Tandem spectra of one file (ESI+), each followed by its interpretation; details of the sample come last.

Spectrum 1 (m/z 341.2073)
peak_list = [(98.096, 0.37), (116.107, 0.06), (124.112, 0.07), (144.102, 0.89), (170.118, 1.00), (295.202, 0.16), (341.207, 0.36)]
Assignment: Perindoprilat, CCCC(NC(C)C(=O)N1C(C(=O)O)CC2CCCCC21)C(=O)O or a close isomer (C17H28N2O5, [M+H]+). Estimated probability 0.98. tR 3.9 min.
Ranked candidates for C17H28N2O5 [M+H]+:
  Perindoprilat, CCCC(NC(C)C(=O)N1C(C(=O)O)CC2CCCCC21)C(=O)O, p=0.98
  none of these, p=0.02

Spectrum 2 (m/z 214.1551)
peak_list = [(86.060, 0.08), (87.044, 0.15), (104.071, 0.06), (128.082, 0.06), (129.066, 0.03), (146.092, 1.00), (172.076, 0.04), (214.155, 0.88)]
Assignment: C10H20N3O2+; most likely C10H19N3O2 as [M+H]+. No structure assigned. Estimated probability 0.99. tR 3.9 min.
Ranked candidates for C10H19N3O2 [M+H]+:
  CC(C)=CCNC(N)=NCCCC(=O)O, p=0.21
  N-(3-carboxypropyl)-N-(3-methyl-2-butenyl) guanidine, CC(C)=CCN(CCCC(=O)O)C(=N)N, p=0.10
  CC(C)=CCOC(=O)CCCN=C(N)N (in silico), p=0.06
  none of these, p=0.63

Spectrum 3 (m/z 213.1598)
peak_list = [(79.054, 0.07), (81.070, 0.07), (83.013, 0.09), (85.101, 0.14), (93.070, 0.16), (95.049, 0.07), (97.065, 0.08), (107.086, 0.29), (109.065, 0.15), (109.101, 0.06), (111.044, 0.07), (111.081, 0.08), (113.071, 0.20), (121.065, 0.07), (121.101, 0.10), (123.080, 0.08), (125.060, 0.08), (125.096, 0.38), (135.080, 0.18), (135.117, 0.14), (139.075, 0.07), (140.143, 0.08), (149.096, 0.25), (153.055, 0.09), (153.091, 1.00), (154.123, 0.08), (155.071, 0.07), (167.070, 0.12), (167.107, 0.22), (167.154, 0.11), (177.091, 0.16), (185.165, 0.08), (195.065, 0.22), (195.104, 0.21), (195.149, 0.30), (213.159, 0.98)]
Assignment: Ion formula C11H21N2O2+; adduct and structure open. Estimated probability 0.95. tR 3.9 min.

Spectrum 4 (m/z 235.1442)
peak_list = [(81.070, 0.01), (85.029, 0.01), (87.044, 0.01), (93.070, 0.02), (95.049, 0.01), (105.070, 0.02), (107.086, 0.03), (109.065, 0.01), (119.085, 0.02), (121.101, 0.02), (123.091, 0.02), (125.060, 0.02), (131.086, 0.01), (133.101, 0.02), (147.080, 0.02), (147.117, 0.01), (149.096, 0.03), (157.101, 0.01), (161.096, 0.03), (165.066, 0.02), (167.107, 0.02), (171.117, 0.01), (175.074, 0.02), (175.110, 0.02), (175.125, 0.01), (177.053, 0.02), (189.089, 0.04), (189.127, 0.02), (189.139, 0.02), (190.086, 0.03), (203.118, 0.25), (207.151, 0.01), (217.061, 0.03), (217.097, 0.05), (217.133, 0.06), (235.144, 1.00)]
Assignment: Tentative composition C13H19N2O2+. Estimated probability 0.65. tR 3.9 min.

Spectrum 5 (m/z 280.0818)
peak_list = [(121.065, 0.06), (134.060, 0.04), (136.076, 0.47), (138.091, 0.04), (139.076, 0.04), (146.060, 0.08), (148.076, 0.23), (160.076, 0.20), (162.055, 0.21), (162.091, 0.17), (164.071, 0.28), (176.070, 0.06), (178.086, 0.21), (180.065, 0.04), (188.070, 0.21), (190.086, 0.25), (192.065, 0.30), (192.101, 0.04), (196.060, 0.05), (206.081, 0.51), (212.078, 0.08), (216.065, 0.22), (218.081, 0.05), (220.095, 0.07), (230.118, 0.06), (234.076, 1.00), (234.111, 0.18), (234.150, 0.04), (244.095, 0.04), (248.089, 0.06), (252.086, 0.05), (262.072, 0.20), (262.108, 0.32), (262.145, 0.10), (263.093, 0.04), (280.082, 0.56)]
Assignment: Ion formula C13H14NO6+; adduct and structure open. Estimated probability 1.00. tR 4.0 min.

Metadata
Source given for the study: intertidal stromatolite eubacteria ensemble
Instrument: Q Exactive
Study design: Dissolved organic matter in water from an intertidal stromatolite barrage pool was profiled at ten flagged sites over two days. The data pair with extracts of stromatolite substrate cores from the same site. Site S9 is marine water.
Setting: stromatolite barrage pool
Site: S8
Method: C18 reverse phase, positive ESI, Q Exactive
Extract: methanol (100%)
Material: pool water (dissolved organic matter)
Project: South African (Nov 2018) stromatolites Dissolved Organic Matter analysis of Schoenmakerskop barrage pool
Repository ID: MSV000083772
